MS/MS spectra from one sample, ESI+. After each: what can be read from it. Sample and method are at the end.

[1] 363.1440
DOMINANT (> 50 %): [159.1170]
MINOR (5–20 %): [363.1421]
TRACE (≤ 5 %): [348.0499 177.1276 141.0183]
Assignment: Composition C19H23O7+; not identified further. Estimated probability 0.99. Collision energy 20.
Annotated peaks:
  159.1170: C12H15+
  363.1421: C19H23O7+ (precursor)

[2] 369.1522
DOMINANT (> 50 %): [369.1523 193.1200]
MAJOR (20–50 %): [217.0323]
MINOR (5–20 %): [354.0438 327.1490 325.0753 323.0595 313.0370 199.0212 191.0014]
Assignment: Likely formula C16H26O8 ([M+Na]+, ion C16H26NaO8+). Estimated probability 0.94. Collision energy 20.
Annotated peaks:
  193.1200: C10H18NaO2+ loss of C6H8O6
  199.0212: C6H8NaO6+ loss of C10H18O2
  217.0323: C6H10NaO7+ loss of C10H16O
  369.1523: C16H26NaO8+ (precursor)

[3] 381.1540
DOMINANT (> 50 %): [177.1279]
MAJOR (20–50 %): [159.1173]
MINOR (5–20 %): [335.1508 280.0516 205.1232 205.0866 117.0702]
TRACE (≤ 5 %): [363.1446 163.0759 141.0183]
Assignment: Composition C19H25O8+; not identified further. Estimated probability 0.99. Collision energy 20.
Annotated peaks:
  117.0702: C9H9+
  141.0183: C6H5O4+
  159.1173: C12H15+
  163.0759: C10H11O2+
  177.1279: C12H17O+
  205.0866: C12H13O3+ loss of C7H12O5
  205.1232: C13H17O2+ loss of C6H8O6
  363.1446: C19H23O7+ loss of H2O

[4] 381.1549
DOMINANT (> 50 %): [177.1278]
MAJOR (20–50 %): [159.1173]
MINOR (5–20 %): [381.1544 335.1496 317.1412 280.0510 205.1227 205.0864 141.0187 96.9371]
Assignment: Composition C19H25O8+; not identified further. Estimated probability 0.99. Collision energy 20.
Annotated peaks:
  141.0187: C6H5O4+
  159.1173: C12H15+
  177.1278: C12H17O+
  205.0864: C12H13O3+ loss of C7H12O5
  205.1227: C13H17O2+ loss of C6H8O6
  335.1496: C18H23O6+ loss of CH2O2
  381.1544: C19H25O8+ (precursor)

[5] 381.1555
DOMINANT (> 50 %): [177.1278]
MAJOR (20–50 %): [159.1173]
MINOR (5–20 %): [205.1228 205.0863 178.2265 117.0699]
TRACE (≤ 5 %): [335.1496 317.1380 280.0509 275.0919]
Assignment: Composition C19H25O8+; not identified further. Estimated probability 0.99. Collision energy 20.
Annotated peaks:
  117.0699: C9H9+
  159.1173: C12H15+
  177.1278: C12H17O+
  205.0863: C12H13O3+ loss of C7H12O5
  205.1228: C13H17O2+ loss of C6H8O6
  317.1380: C18H21O5+ loss of CH2O2 + H2O
  335.1496: C18H23O6+ loss of CH2O2

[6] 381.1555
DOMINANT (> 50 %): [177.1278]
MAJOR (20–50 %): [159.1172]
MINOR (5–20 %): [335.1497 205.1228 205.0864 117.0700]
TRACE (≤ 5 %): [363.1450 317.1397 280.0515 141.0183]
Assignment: Composition C19H25O8+; not identified further. Estimated probability 0.99. Collision energy 20.
Annotated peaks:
  117.0700: C9H9+
  159.1172: C12H15+
  177.1278: C12H17O+
  205.0864: C12H13O3+ loss of C7H12O5
  205.1228: C13H17O2+ loss of C6H8O6
  335.1497: C18H23O6+ loss of CH2O2

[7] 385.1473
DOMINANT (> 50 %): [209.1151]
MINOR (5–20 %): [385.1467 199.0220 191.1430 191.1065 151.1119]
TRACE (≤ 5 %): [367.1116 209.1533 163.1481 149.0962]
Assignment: Likely formula C16H26O9 ([M+Na]+, ion C16H26NaO9+). Estimated probability 0.94. Collision energy 30.
Annotated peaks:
  151.1119: C10H15O+
  191.1065: C12H15O2+ loss of C4H11NaO7
  191.1430: C13H19O+ loss of C3H7NaO8
  199.0220: C6H8NaO6+ loss of C10H18O3
  209.1151: C10H18NaO3+ loss of C6H8O6
  385.1467: C16H26NaO9+ (precursor)

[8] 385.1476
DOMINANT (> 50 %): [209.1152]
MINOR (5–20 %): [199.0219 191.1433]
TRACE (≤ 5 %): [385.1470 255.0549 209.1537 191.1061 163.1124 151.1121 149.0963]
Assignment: Likely formula C16H26O9 ([M+Na]+, ion C16H26NaO9+). Estimated probability 0.95. Collision energy 30.
Annotated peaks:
  191.1433: C13H19O+ loss of C3H7NaO8
  199.0219: C6H8NaO6+ loss of C10H18O3
  209.1152: C10H18NaO3+ loss of C6H8O6
  385.1470: C16H26NaO9+ (precursor)

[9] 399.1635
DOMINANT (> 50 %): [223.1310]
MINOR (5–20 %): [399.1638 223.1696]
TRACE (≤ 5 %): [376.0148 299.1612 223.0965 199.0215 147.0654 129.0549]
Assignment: Likely formula C17H28O9 ([M+Na]+, ion C17H28NaO9+). Estimated probability 0.91. Collision energy 20.
Annotated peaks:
  223.0965: C12H15O4+ loss of C5H13NaO5
  223.1310: C11H20NaO3+ loss of C6H8O6
  223.1696: C14H23O2+ loss of C3H5NaO7
  399.1638: C17H28NaO9+ (precursor)

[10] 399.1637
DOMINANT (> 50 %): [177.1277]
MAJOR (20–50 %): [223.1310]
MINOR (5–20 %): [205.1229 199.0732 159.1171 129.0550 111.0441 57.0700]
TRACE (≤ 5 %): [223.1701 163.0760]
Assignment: Likely formula C19H26O9 ([M+H]+, ion C19H27O9+). Estimated probability 0.91. Collision energy 20.
Annotated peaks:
  57.0700: C4H9+
  111.0441: C6H7O2+
  129.0550: C6H9O3+
  159.1171: C12H15+
  163.0760: C10H11O2+
  177.1277: C12H17O+
  205.1229: C13H17O2+ loss of C6H10O7
  223.1701: C14H23O2+ loss of C5H4O7

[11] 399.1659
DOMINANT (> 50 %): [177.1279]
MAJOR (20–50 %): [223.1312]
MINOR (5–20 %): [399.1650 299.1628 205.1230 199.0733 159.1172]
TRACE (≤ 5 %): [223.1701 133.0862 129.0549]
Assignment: Likely formula C19H26O9 ([M+H]+, ion C19H27O9+). Estimated probability 0.92. Collision energy 20.
Annotated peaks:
  133.0862: C6H13O3+
  159.1172: C12H15+
  177.1279: C12H17O+
  205.1230: C13H17O2+ loss of C6H10O7
  399.1650: C19H27O9+ (precursor)

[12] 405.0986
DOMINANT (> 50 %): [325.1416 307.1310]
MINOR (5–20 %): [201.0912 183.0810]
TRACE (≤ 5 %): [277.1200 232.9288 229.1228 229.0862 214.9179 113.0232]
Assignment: Likely formula C18H22O7S ([M+Na]+, ion C18H22NaO7S+). Estimated probability 0.93. Collision energy 25.
Annotated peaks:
  201.0912: C13H13O2+
  229.0862: C14H13O3+ loss of C4H9NaO4S
  229.1228: C15H17O2+ loss of C3H5NaO5S
  277.1200: C17H18NaO2+ loss of CH4O5S
  307.1310: C18H20NaO3+ loss of H2O4S
  325.1416: C18H22NaO4+ loss of SO3

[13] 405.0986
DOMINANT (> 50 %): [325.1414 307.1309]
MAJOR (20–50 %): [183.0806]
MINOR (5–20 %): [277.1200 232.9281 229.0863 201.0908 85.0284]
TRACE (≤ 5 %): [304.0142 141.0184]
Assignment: Likely formula C18H22O7S ([M+Na]+, ion C18H22NaO7S+). Estimated probability 0.94. Collision energy 30.
Annotated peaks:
  85.0284: C4H5O2+
  183.0806: C13H11O+
  201.0908: C13H13O2+
  277.1200: C17H18NaO2+ loss of CH4O5S
  307.1309: C18H20NaO3+ loss of H2O4S
  325.1414: C18H22NaO4+ loss of SO3

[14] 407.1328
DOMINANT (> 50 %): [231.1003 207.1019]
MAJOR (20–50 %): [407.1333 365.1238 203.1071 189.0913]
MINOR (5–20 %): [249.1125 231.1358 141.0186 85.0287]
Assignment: Composition C20H23O9+; not identified further. Estimated probability 1.00. Collision energy 30.
Annotated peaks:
  85.0287: C4H5O2+
  141.0186: C6H5O4+
  189.0913: C12H13O2+
  203.1071: C13H15O2+
  207.1019: C12H15O3+
  249.1125: C14H17O4+ loss of C6H6O5
  365.1238: C18H21O8+ loss of C2H2O
  407.1333: C20H23O9+ (precursor)

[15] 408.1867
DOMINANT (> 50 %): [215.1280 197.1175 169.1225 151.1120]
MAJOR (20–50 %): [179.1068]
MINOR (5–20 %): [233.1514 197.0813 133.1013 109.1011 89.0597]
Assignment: Likely formula C17H26O10 ([M+NH4]+, ion C17H30NO10+). Estimated probability 0.97. Collision energy 25.
Annotated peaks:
  89.0597: C4H9O2+
  109.1011: C8H13+
  133.1013: C10H13+
  151.1120: C10H15O+
  169.1225: C10H17O2+
  179.1068: C11H15O2+
  197.0813: C10H13O4+
  197.1175: C11H17O3+
  215.1280: C11H19O4+ loss of C6H11NO6

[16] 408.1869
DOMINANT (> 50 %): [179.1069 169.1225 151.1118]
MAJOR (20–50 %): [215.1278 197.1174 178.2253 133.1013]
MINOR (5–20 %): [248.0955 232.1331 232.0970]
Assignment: Likely formula C17H26O10 ([M+NH4]+, ion C17H30NO10+). Estimated probability 0.95. Collision energy 30.
Annotated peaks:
  133.1013: C10H13+
  151.1118: C10H15O+
  169.1225: C10H17O2+
  179.1069: C11H15O2+
  197.1174: C11H17O3+
  215.1278: C11H19O4+ loss of C6H11NO6
  232.1331: C14H18NO2+ loss of C3H12O8

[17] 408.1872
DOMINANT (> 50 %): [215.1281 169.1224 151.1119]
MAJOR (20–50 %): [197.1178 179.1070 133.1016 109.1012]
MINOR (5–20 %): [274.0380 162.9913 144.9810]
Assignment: Likely formula C17H26O10 ([M+NH4]+, ion C17H30NO10+). Estimated probability 0.97. Collision energy 30.
Annotated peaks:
  109.1012: C8H13+
  133.1016: C10H13+
  151.1119: C10H15O+
  169.1224: C10H17O2+
  179.1070: C11H15O2+
  197.1178: C11H17O3+
  215.1281: C11H19O4+ loss of C6H11NO6

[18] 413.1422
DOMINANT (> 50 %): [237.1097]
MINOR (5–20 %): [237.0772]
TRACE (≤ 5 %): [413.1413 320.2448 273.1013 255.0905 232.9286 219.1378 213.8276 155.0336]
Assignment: Likely formula C17H26O10 ([M+Na]+, ion C17H26NaO10+). Another ion of the same compound would help confirm this. Estimated probability 0.92. Collision energy 30.
Annotated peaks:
  237.1097: C11H18NaO4+ loss of C6H8O6
  413.1413: C17H26NaO10+ (precursor)

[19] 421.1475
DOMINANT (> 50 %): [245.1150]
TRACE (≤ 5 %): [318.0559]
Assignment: Composition C19H26NaO9+; not identified further. Estimated probability 0.95. Collision energy 40.
Annotated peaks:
  245.1150: C13H18NaO3+ loss of C6H8O6

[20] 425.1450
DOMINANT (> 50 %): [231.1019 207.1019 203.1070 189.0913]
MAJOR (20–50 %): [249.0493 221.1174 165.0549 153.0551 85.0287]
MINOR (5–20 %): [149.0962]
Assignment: Composition C20H25O10+; not identified further. Estimated probability 0.98. Collision energy 40.
Annotated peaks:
  85.0287: C4H5O2+
  149.0962: C10H13O+
  153.0551: C8H9O3+
  165.0549: C9H9O3+
  189.0913: C12H13O2+
  203.1070: C13H15O2+
  207.1019: C12H15O3+
  221.1174: C13H17O3+
  231.1019: C14H15O3+ loss of C6H10O7

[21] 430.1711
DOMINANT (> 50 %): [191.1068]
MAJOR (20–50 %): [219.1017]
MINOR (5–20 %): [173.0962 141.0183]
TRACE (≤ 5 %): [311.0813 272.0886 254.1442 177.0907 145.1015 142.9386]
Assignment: Likely formula C19H24O10 ([M+NH4]+, ion C19H28NO10+). Estimated probability 0.96. Collision energy 30.
Annotated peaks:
  141.0183: C6H5O4+
  173.0962: C12H13O+
  177.0907: C11H13O2+
  191.1068: C12H15O2+
  219.1017: C13H15O3+
Possible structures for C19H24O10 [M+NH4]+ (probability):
  CC(Cc1ccc(C(C)C(=O)OC2OC(C(=O)O)C(O)C(O)C2O)cc1)C(=O)O: 35%
  CC(Cc1ccc(C(C)C(=O)O)cc1)C(=O)OC1OC(C(=O)O)C(O)C(O)C1O (in silico): 4%
  other: 61%

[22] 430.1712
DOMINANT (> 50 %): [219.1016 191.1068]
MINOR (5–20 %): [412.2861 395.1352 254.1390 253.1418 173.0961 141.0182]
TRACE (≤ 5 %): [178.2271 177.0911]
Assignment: Likely formula C19H24O10 ([M+NH4]+, ion C19H28NO10+). Estimated probability 0.95. Collision energy 25.
Annotated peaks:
  141.0182: C6H5O4+
  173.0961: C12H13O+
  177.0911: C11H13O2+
  191.1068: C12H15O2+
  219.1016: C13H15O3+
  254.1390: C13H20NO4+ loss of C6H8O6
  395.1352: C19H23O9+ loss of H2O + NH3
Possible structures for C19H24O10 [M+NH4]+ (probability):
  CC(Cc1ccc(C(C)C(=O)OC2OC(C(=O)O)C(O)C(O)C2O)cc1)C(=O)O: 35%
  CC(Cc1ccc(C(C)C(=O)O)cc1)C(=O)OC1OC(C(=O)O)C(O)C(O)C1O (in silico): 4%
  other: 61%

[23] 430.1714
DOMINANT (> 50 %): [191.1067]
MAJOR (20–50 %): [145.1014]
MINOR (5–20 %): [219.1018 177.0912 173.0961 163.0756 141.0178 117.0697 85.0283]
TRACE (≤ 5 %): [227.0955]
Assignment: Likely formula C19H24O10 ([M+NH4]+, ion C19H28NO10+). Estimated probability 0.95. Collision energy 50.
Annotated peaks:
  85.0283: C4H5O2+
  117.0697: C9H9+
  141.0178: C6H5O4+
  145.1014: C11H13+
  163.0756: C10H11O2+
  173.0961: C12H13O+
  177.0912: C11H13O2+
  191.1067: C12H15O2+
  219.1018: C13H15O3+
Possible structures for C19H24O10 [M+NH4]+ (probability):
  CC(Cc1ccc(C(C)C(=O)OC2OC(C(=O)O)C(O)C(O)C2O)cc1)C(=O)O: 12%
  CC(Cc1ccc(C(C)C(=O)O)cc1)C(=O)OC1OC(C(=O)O)C(O)C(O)C1O (in silico): 5%
  other: 83%

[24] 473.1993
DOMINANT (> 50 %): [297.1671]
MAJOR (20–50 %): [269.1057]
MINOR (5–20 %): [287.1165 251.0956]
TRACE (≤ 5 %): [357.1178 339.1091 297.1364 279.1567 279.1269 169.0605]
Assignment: Composition C20H34NaO11+; not identified further. Estimated probability 0.94. Collision energy 40.
Annotated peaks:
  279.1567: C14H24NaO4+ loss of C6H10O7
  297.1671: C14H26NaO5+ loss of C6H8O6

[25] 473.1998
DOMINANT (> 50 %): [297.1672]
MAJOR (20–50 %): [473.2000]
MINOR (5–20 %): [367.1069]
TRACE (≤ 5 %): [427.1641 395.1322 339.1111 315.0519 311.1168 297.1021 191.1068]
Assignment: Composition C20H34NaO11+; not identified further. Estimated probability 0.94. Collision energy 20.
Annotated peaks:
  297.1672: C14H26NaO5+ loss of C6H8O6
  473.2000: C20H34NaO11+ (precursor)

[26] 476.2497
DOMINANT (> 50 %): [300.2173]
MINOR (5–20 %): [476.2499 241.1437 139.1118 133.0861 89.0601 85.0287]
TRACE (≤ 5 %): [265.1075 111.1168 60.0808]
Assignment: Best ion formula, uncertain: C22H38NO10+. Estimated probability 0.81. Collision energy 30.
Annotated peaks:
  85.0287: C4H5O2+
  89.0601: C4H9O2+
  133.0861: C6H13O3+
  139.1118: C9H15O+
  241.1437: C13H21O4+
  300.2173: C16H30NO4+ loss of C6H8O6
  476.2499: C22H38NO10+ (precursor)

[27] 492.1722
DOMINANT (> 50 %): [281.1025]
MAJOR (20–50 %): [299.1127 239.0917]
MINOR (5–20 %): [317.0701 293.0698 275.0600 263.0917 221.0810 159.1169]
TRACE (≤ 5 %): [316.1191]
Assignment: Likely formula C20H26O13 ([M+NH4]+, ion C20H30NO13+). Estimated probability 0.96. Collision energy 30.
Annotated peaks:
  159.1169: C12H15+
  221.0810: C12H13O4+
  239.0917: C12H15O5+
  263.0917: C14H15O5+
  281.1025: C14H17O6+
  299.1127: C14H19O7+ loss of C6H11NO6
  316.1191: C17H18NO5+ loss of C3H12O8

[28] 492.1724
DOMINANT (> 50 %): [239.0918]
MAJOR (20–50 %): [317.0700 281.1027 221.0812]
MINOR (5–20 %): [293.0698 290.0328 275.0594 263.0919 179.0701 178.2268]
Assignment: Likely formula C20H26O13 ([M+NH4]+, ion C20H30NO13+). Estimated probability 0.95. Collision energy 40.
Annotated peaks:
  179.0701: C10H11O3+
  221.0812: C12H13O4+
  239.0918: C12H15O5+
  263.0919: C14H15O5+
  281.1027: C14H17O6+

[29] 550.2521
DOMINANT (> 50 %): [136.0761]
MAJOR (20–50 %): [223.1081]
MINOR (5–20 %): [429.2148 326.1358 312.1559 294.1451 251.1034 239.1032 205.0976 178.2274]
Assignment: Likely formula C25H35N5O9 ([M+H]+, ion C25H36N5O9+). Estimated probability 0.94. Collision energy 25.
Annotated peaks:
  136.0761: C8H10NO+
  205.0976: C11H13N2O2+
  223.1081: C11H15N2O3+
  239.1032: C11H15N2O4+
  251.1034: C12H15N2O4+
  294.1451: C14H20N3O4+
  312.1559: C14H22N3O5+
  326.1358: C14H20N3O6+
  429.2148: C22H29N4O5+ loss of C3H7NO4
Possible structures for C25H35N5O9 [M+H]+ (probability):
  CC(C)CC(NC(=O)C1CCC(=O)N1)C(=O)NC(CO)C(=O)NC(Cc1ccc(O)cc1)C(=O)NCC(=O)O (in silico): 12%
  CCC(C)C(NC(=O)C1CCC(=O)N1)C(=O)NC(CO)C(=O)NC(Cc1ccc(O)cc1)C(=O)NCC(=O)O (in silico): 4%
  other: 84%

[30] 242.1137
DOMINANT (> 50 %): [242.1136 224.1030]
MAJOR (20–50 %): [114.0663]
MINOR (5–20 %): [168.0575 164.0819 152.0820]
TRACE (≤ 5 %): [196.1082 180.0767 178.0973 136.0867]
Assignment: Composition C10H16N3O4+; not identified further. Estimated probability 0.99. Collision energy 30.
Annotated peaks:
  114.0663: C4H8N3O+ loss of C6H8O3
  136.0867: C7H10N3+ loss of C3H6O4
  152.0820: C7H10N3O+ loss of C3H6O3
  164.0819: C8H10N3O+ loss of C2H6O3
  178.0973: C9H12N3O+ loss of CH2O2 + H2O
  180.0767: C8H10N3O2+ loss of C2H6O2
  196.1082: C9H14N3O2+ loss of CH2O2
  224.1030: C10H14N3O3+ loss of H2O
  242.1136: C10H16N3O4+ (precursor)

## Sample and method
Study organism: Homo sapiens
Study: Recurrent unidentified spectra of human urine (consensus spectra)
